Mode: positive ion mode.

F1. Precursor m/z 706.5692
184.073 100
185.076 8
313.275 2
339.286 18
340.289 12
341.293 3
562.535 3
563.538 11 C37H71O3+
564.534 6 C36H70NO3+
Annotation?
ether phosphatidylcholine; PC O-31:0; C39H80NO7P; [M+H]+. Eluted at 9.3 min.

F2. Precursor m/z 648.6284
99.077 6
113.066 3
121.102 3
135.048 3
179.122 3
186.896 4
189.093 3
224.135 3
236.236 3
239.112 4
252.271 6
264.269 100 C18H34N+
265.274 26
266.278 5
282.278 22 C18H36NO+
283.278 8
299.110 3
327.275 3
349.264 3
433.320 3
600.601 4
630.608 7
What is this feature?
Level 3: Cer 18:1;O2/24:1 | C42H81NO3 | [M+H]+. Eluted at 9.7 min.

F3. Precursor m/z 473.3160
147.117 3
249.068 64 C13H14O3P+
250.071 8
305.130 99 C17H22O3P+
306.132 18
361.191 100 C21H30O3P+
362.195 16
363.200 3
417.250 9
418.263 4
Best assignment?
Likely formula C29H45O3P ([M+H]+, ion C29H46O3P+). Class: Benzene and substituted derivatives. (p = 0.93). Eluted at 9.8 min.
Possible structures for C29H45O3P [M+H]+ (probability): CC(C)(C)c1ccc(OP(C)(=O)Oc2ccc(C(C)(C)C)cc2C(C)(C)C)c(C(C)(C)C)c1 (25%); bis(2,4-ditert-butylphenyl) methyl phosphite, COP(Oc1ccc(C(C)(C)C)cc1C(C)(C)C)Oc1ccc(C(C)(C)C)cc1C(C)(C)C (14%); Cc1cc(C(C)(C)C)c(OP(O)Oc2ccc(C(C)(C)C)cc2C(C)(C)C)c(C(C)(C)C)c1 (11%); other (50%)

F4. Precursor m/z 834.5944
184.073 100
185.076 10
236.237 27 C16H30N+
237.236 4
254.248 4
264.268 39 C18H34N+
265.270 6
282.278 4 C18H36NO+
361.273 19 C23H37O3+
362.277 5
474.468 10
475.472 4
492.475 62 C32H62NO2+
493.479 24
494.482 4
652.598 4
816.583 11
817.578 7
818.592 3
830.702 8
831.697 8
832.712 4
Which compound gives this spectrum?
[M+H]+ of PC 40:6, C48H84NO8P (rule-based lipid annotation). Eluted at 9.8 min.

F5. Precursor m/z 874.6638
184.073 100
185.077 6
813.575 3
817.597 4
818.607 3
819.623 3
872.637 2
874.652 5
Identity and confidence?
ether phosphatidylcholine; PC O-44:7; C52H92NO7P; [M+H]+. Eluted at 9.9 min.

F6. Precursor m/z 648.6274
123.042 3
123.079 2
150.133 2
237.111 3
252.266 9
253.269 2
264.267 100 C18H34N+
265.270 19
266.284 4
282.279 20 C18H36NO+
283.280 4
630.599 3
630.639 3
631.624 4
632.643 5
633.635 3
What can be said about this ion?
Level 3: Cer 18:1;O2/24:1 | C42H81NO3 | [M+H]+. Eluted at 10.2 min.

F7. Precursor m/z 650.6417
95.092 16
163.070 10
217.160 10
237.118 15
252.266 10
264.268 100 C18H34N+
265.268 27
266.284 30 C18H36N+
267.288 16
282.279 25 C18H36NO+
283.281 11
284.294 60 C18H38NO+
295.146 14
302.315 16
308.182 9
353.198 13
367.376 10
403.316 11
614.614 12
632.636 72
633.627 45
634.644 15
Best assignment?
Cer 18:1;O2/24:0, C42H83NO3, [M+H]+; ceramide by its class-specific fragments. Eluted at 10.6 min.

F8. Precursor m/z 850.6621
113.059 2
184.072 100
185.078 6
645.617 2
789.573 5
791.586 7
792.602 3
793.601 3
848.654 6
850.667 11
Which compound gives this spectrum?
ether phosphatidylcholine; PC O-42:5; C50H92NO7P; [M+H]+. Only the total of carbons and double bonds is known. Eluted at 10.8 min.

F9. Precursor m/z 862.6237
184.073 9
252.267 7
256.263 3 C16H34NO+
264.267 94 C18H34N+
265.271 21
266.273 2
282.278 13 C18H36NO+
283.288 4
490.497 6 C33H64NO+
491.501 2
502.498 20 C34H64NO+
503.500 8
504.510 4
520.507 100 C34H66NO2+
521.510 42
522.517 9
682.562 3 C40H76NO7+
683.570 2
844.617 19
845.618 9
846.620 3
Which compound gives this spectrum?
[M+H]+ of Hex2Cer 18:1;O2/16:0, C46H87NO13; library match, given at the level the spectrum supports. (dihexosylceramide). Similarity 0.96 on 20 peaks. Eluted at 11.0 min.

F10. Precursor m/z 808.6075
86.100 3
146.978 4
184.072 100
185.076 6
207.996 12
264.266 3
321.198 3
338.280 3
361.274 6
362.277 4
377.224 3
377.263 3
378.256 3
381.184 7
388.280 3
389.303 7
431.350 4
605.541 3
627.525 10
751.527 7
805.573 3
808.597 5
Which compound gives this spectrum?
No annotation. Eluted at 11.0 min.

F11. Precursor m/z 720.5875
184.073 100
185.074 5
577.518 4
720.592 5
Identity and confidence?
Lipid: PC O-32:0 (C40H82NO7P, [M+H]+). Sum composition; the individual chains are not resolved. Eluted at 11.2 min.

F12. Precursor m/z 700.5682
119.085 29 C9H11+
120.088 3
125.000 4
184.072 100
185.078 3
252.270 4
264.268 36 C18H34N+
265.269 10
282.274 5
337.277 4
339.292 11 C24H37N+•
364.264 3
520.510 2
681.467 2
682.478 2
Identity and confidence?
Fragments are those of a hexosylceramide. Mass fits HexCer 18:1;O2/16:0, C40H77NO8, as [M+H]+. Double-bond positions are not determined. Eluted at 11.3 min.

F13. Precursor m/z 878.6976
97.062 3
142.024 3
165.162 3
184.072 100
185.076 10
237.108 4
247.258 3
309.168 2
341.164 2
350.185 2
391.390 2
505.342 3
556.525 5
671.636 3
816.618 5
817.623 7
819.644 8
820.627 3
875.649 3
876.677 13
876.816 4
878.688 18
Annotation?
Lipid: PC O-44:5 (C52H96NO7P, [M+H]+). Eluted at 11.3 min.

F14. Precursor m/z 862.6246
184.075 19
252.265 4
264.268 100 C18H34N+
265.271 26
266.271 4
282.274 11
284.293 3 C18H38NO+
302.306 3
490.495 8
502.493 22
503.503 8
520.506 96 C34H66NO2+
520.584 3
521.511 37
522.519 15
540.532 10
541.535 4
682.562 3 C40H76NO7+
796.613 3
844.612 17 C46H86NO12+
845.626 8
846.620 3
Which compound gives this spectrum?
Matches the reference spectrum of Hex2Cer 18:1;O2/16:0: C46H87NO13, ion [M+H]+. Double-bond positions are not determined. Belongs to dihexosylceramide. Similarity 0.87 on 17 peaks. Eluted at 11.5 min.

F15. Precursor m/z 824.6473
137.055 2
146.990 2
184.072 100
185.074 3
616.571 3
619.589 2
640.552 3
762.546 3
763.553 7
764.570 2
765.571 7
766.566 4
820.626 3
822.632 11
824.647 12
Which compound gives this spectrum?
[M+H]+ of PC O-40:4, C48H90NO7P (rule-based lipid annotation). Sum composition; the individual chains are not resolved. Eluted at 11.7 min.

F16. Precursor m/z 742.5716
121.100 6
123.114 4
124.998 8
127.111 6 C8H15O+
184.073 100
261.262 5
278.215 5
308.290 7
309.296 4
339.282 6
365.178 4
422.254 4
507.464 5
603.537 17
604.536 6
605.542 44
616.346 4
656.372 4
683.476 8
684.507 6
697.467 5
742.566 9 precursor
What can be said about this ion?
Level 3: PC O-34:3 | C42H80NO7P | [M+H]+. Eluted at 11.9 min.

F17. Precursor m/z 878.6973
109.106 3
113.061 3
184.072 100
185.079 4
264.266 10
280.129 2
282.286 3
368.750 2
467.191 2
504.508 2
534.522 5 C35H68NO2+
540.544 3
726.628 2
817.610 7
817.697 3
818.592 3
819.609 4
820.631 3
859.631 2
860.667 3
876.684 11
878.708 10 precursor
Annotation?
[M+H]+ of PC O-44:5, C52H96NO7P (rule-based lipid annotation). Sum composition; the individual chains are not resolved. Eluted at 11.9 min.

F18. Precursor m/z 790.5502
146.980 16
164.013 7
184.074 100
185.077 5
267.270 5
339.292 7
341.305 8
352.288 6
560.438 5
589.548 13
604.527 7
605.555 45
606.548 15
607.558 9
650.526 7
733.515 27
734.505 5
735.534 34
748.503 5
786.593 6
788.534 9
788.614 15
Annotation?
No annotation. Eluted at 12.2 min.

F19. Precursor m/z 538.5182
252.268 16 C17H34N+
264.267 100
265.271 18
266.273 3
282.278 16 C18H36NO+
283.279 4
Which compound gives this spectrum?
Head-group and chain ions give ceramide: Cer 18:1;O2/16:0, C34H67NO3, [M+H]+. Double-bond positions are not determined. Eluted at 12.6 min.

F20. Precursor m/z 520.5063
95.082 5
99.076 5
109.062 13
166.118 5
184.073 11
207.101 9
251.101 7
252.266 12
264.267 100 C18H34N+
265.266 25
266.273 7
279.135 5
282.107 6
282.280 13 C18H36NO+
283.276 9
291.260 6
293.130 5
318.184 5
351.179 10
455.298 5
459.325 7
518.426 6
Which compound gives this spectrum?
Level 3: Cer 18:1;O2/16:0 | C34H67NO3 | [M+H-H2O]+. Eluted at 12.7 min.

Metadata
Organism: Homo sapiens
Mass spectrometer: maXis
Study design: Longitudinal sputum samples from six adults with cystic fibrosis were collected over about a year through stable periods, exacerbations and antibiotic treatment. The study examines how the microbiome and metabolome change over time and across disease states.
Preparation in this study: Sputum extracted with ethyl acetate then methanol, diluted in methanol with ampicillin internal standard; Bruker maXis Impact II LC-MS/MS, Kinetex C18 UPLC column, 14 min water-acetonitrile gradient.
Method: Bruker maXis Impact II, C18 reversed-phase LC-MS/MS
Material: sputum
Clinical group: cystic fibrosis
Extract: ethyl acetate and methanol
Title: Longitudinal CF Sputum Samples
Keywords: Cystic Fibrosis
